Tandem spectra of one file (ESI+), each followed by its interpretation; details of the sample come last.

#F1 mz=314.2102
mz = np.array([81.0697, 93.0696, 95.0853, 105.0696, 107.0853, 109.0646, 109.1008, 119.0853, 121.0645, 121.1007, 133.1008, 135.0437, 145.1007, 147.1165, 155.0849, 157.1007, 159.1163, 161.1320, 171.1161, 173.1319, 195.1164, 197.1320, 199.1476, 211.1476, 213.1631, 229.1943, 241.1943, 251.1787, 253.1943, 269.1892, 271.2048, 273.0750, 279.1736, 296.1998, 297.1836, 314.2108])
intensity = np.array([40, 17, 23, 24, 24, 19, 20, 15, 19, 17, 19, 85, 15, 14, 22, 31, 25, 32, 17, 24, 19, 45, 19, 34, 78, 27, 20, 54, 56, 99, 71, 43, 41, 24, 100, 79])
ann = ["C6H9+", "C7H9+", "C7H11+", "C8H9+", "C8H11+", "C7H9O+", "C8H13+", "C9H11+", "C8H9O+", "", "C10H13+", "C8H7O2+", "C11H13+", "C11H15+", "C12H11+", "C12H13+", "C12H15+", "C12H17+", "C13H15+", "C13H17+", "C15H15+", "C15H17+", "C15H19+", "C16H19+", "C16H21+", "C17H25+ (loss of C3H3NO2)", "C18H25+ (loss of C2H3NO2)", "C19H23+ (loss of CH5NO2)", "C19H25+ (loss of CH3NO2)", "C19H25O+ (loss of CH3NO)", "C19H27O+ (loss of HNCO)", "", "C20H23O+ (loss of H2O + NH3)", "C20H26NO+ (loss of H2O)", "C20H25O2+ (loss of NH3)", "precursor"]
Composition C20H28NO2+; not identified further. RT 329 s.

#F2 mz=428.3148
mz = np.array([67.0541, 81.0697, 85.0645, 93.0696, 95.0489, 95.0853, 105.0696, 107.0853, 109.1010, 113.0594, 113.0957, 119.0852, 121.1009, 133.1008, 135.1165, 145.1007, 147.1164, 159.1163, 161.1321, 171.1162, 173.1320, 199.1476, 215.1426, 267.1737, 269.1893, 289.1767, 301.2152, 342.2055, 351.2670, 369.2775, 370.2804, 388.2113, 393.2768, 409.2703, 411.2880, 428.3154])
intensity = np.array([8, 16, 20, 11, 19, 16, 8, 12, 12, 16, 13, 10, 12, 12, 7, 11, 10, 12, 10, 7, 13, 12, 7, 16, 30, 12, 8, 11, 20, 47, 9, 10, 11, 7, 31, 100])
ann = ["C5H7+", "C6H9+", "C5H9O+", "C7H9+", "C6H7O+", "C7H11+", "C8H9+", "C8H11+", "C8H13+", "C6H9O2+", "C7H13O+", "C9H11+", "", "C10H13+", "C10H15+", "C11H13+", "C11H15+", "C12H15+", "C12H17+", "C13H15+", "C13H17+", "C15H19+", "C15H19O+", "C19H23O+", "C19H25O+", "", "C20H29O2+", "C21H28NO3+ (loss of C6H14)", "C25H35O+ (loss of C2H7NO2)", "C25H37O2+ (loss of C2H5NO)", "", "", "C27H37O2+ (loss of H2O + NH3)", "", "C27H39O3+ (loss of NH3)", "precursor"]
Best ion formula, uncertain: C27H42NO3+. RT 344 s.

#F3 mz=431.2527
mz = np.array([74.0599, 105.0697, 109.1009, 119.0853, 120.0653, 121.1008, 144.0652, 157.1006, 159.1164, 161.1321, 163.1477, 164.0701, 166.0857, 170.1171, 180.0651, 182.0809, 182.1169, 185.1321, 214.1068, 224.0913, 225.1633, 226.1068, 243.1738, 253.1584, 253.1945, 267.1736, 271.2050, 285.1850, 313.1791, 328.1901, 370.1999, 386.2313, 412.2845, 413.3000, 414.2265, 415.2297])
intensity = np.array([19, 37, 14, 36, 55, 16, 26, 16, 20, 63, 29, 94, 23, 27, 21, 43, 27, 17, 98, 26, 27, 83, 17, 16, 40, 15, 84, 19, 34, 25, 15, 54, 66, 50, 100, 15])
ann = ["C3H8NO+", "C8H9+", "C8H13+", "C9H11+", "C4H10NO3+", "", "C6H10NO3+", "C12H13+", "C12H15+", "C12H17+", "C12H19+", "C9H10NO2+", "C9H12NO2+", "C9H16NO2+", "C9H10NO3+", "C9H12NO3+", "C10H16NO2+", "C14H17+", "C10H16NO4+", "C11H14NO4+", "C17H21+", "C11H16NO4+", "C17H23O+", "C18H21O+", "C19H25+", "C19H23O+", "C19H27O+", "C19H25O2+", "C20H25O3+", "C20H26NO3+", "C22H28NO4+ (loss of C2H7NO)", "C23H32NO4+ (loss of CH3NO)", "", "", "C24H32NO5+ (loss of NH3)", ""]
Composition C24H35N2O5+; not identified further. RT 357 s.

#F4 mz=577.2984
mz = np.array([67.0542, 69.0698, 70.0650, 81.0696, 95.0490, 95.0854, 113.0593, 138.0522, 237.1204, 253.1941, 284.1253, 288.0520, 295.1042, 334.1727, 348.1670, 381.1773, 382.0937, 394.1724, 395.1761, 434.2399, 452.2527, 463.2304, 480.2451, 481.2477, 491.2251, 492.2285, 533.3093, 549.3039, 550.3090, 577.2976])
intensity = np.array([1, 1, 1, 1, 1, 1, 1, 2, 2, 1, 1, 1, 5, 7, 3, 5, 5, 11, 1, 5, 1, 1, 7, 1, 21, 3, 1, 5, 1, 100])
ann = ["", "", "", "", "C6H7O+", "", "C6H9O2+", "C5H9NNaO2+", "C10H18N2NaO3+", "", "C15H19NNaO3+", "", "C15H16N2NaO3+", "C15H25N3NaO4+", "C19H23N3NaO2+", "", "", "C20H25N3NaO4+", "", "C24H33N3NaO3+", "C26H34N3O4+", "C24H32N4NaO4+", "C25H35N3NaO5+ (loss of C5H7NO)", "", "C25H32N4NaO5+ (loss of C5H10O)", "", "C29H42N4NaO4+ (loss of CO2)", "C29H42N4NaO5+ (loss of CO)", "", "precursor"]
C30H42N4NaO6+; most likely C30H42N4O6 as [M+Na]+. No structure assigned. Class: Peptidomimetics. RT 367 s.
Chance of each structure for C30H42N4O6 [M+Na]+: CC(C)CC1OC(=O)C2CCCN2C(=O)C(C(C)C)NC(=O)C2CCCN2C(=O)C(Cc2ccccc2)NC1=O (in silico) 12%; CCC(C)C1NC(=O)C(Cc2ccccc2)OC(=O)C2CCCN2C(=O)C(C(C)C)NC(=O)C2CCCN2C1=O (in silico) 5%; none of these 83%

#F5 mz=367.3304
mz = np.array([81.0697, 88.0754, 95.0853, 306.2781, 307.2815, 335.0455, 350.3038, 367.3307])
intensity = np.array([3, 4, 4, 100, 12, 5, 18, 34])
ann = ["", "C4H10NO+", "", "C20H36NO+ (loss of C2H7NO)", "", "", "C22H40NO2+ (loss of NH3)", "precursor"]
C22H43N2O2+; most likely C22H42N2O2 as [M+H]+. No structure assigned. RT 370 s.
Chance of each structure for C22H42N2O2 [M+H]+: N-[2-(2-hydroxyethylamino)ethyl]octadeca-9,12-dienamide, CCCCCC=CCC=CCCCCCCCC(=O)NCCNCCO 50%; none of these 50%

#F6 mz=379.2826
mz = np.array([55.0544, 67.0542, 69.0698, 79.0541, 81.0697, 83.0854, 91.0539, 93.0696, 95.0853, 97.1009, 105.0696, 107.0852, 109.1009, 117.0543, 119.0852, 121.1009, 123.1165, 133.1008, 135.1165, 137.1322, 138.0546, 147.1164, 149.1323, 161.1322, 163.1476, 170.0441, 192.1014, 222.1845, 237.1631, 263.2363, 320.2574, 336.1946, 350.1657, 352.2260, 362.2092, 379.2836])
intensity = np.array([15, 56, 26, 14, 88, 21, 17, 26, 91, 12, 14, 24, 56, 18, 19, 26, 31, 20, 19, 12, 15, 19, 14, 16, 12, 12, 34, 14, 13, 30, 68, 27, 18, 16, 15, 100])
ann = ["C4H7+", "C5H7+", "C5H9+", "C6H7+", "C6H9+", "C6H11+", "C7H7+", "C7H9+", "C7H11+", "C7H13+", "C8H9+", "C8H11+", "C8H13+", "C5H9O3+", "C9H11+", "", "C9H15+", "C10H13+", "C10H15+", "C10H17+", "", "C11H15+", "C11H17+", "C12H17+", "C12H19+", "", "", "", "", "C18H31O+", "", "", "", "", "", "precursor"]
Composition C23H39O4+; not identified further. RT 388 s.

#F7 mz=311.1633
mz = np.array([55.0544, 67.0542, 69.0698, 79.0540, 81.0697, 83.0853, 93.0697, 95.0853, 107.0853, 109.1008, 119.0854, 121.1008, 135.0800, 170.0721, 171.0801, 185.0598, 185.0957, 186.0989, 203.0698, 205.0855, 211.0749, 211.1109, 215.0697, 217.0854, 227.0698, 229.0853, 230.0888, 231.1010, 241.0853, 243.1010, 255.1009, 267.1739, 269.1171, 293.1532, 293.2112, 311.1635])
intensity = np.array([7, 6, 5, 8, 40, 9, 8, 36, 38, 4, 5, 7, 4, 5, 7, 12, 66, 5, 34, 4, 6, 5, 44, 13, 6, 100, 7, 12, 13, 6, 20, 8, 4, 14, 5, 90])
ann = ["C4H7+", "C5H7+", "C5H9+", "C6H7+", "C6H9+", "C6H11+", "C7H9+", "C7H11+", "C8H11+", "C8H13+", "C9H11+", "", "C9H11O+", "", "C12H11O+", "C12H9O2+", "C13H13O+", "", "C12H11O3+", "C12H13O3+", "C14H11O2+", "C15H15O+", "C13H11O3+ (loss of C7H12)", "C13H13O3+ (loss of C7H10)", "C14H11O3+ (loss of C6H12)", "C14H13O3+ (loss of C6H10)", "", "C14H15O3+ (loss of C6H8)", "C15H13O3+ (loss of C5H10)", "C15H15O3+ (loss of C5H8)", "C16H15O3+ (loss of C4H8)", "C19H23O+ (loss of CO2)", "C17H17O3+ (loss of C3H6)", "C20H21O2+ (loss of H2O)", "", "precursor"]
Composition C20H23O3+; not identified further. RT 404 s.

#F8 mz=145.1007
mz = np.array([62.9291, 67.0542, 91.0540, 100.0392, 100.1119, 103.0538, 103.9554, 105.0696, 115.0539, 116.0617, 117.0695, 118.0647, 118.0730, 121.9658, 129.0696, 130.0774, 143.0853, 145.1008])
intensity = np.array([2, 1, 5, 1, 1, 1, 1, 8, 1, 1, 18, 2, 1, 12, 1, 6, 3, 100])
ann = ["", "C5H7+ (loss of C6H6)", "C7H7+ (loss of C4H6)", "", "", "C8H7+ (loss of C3H6)", "", "C8H9+ (loss of C3H4)", "C9H7+ (loss of C2H6)", "", "C9H9+ (loss of C2H4)", "", "", "", "C10H9+ (loss of CH4)", "C10H10+•", "", "precursor"]
Composition C11H13+; not identified further. RT 438 s.

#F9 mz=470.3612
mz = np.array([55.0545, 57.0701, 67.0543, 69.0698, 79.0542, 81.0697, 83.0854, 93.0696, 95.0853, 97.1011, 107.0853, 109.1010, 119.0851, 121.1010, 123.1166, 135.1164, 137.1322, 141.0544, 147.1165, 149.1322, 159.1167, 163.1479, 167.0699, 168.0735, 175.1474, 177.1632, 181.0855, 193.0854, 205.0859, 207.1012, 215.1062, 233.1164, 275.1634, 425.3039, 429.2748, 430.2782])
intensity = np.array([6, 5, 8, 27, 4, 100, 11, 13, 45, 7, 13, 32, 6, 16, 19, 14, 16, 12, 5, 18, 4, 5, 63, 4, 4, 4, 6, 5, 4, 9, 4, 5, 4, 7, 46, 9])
ann = ["C4H7+", "C4H9+", "C5H7+", "C5H9+", "C6H7+", "C6H9+", "C6H11+", "C7H9+", "C7H11+", "C7H13+", "C8H11+", "C8H13+", "C9H11+", "", "C9H15+", "C10H15+", "C10H17+", "C7H9O3+", "C11H15+", "C11H17+", "", "C12H19+", "C9H11O3+", "", "", "C13H21+", "C10H13O3+", "C11H13O3+", "C12H13O3+", "C12H15O3+", "C14H15O2+", "C14H17O3+", "", "C28H41O3+ (loss of C2H7N)", "", ""]
Composition C30H48NO3+; not identified further. Class: Prenol lipids. RT 552 s.

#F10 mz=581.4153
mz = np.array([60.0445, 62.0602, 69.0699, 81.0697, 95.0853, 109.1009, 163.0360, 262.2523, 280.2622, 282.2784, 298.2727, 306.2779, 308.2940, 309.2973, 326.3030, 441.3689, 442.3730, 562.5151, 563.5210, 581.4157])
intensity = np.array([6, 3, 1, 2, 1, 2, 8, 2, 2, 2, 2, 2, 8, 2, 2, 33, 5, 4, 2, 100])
ann = ["", "", "", "C6H9+", "C7H11+", "C8H13+", "C7H8NaO3+", "", "", "", "", "", "", "", "", "C28H50NaO2+", "", "", "", "precursor"]
Composition C35H58NaO5+; not identified further. This ion alone may not settle the call. RT 619 s.

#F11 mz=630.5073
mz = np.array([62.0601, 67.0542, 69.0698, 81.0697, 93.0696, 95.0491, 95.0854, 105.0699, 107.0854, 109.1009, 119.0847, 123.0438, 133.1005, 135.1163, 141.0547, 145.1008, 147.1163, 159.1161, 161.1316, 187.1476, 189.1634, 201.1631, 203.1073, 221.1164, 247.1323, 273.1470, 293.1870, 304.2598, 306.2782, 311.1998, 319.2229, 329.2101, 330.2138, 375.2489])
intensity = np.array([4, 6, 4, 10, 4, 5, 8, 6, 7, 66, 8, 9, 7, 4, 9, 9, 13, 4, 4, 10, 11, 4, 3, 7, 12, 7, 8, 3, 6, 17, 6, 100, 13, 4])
ann = ["", "C5H7+", "", "C6H9+", "", "C6H7O+", "C7H11+", "C8H9+", "C8H11+", "C8H13+", "C9H11+", "C7H7O2+", "C10H13+", "", "C7H9O3+", "C11H13+", "C11H15+", "C12H15+", "C12H17+", "C14H19+", "C14H21+", "C15H21+", "", "C13H17O3+", "C15H19O3+", "C17H21O3+", "", "", "C20H36NO+", "C21H27O2+", "", "C21H29O3+", "", ""]
C39H68NO5+; most likely C39H64O5 as [M+NH4]+. No structure assigned. RT 635 s.

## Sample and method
Sample origin: Alternaria
Instrument: Q Exactive
Preparation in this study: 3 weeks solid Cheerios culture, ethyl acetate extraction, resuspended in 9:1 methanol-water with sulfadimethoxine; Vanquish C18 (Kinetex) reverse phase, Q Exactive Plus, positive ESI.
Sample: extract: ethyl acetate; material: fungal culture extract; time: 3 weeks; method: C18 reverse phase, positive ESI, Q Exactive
Title: Chemical and Genetic Fungal Diversity
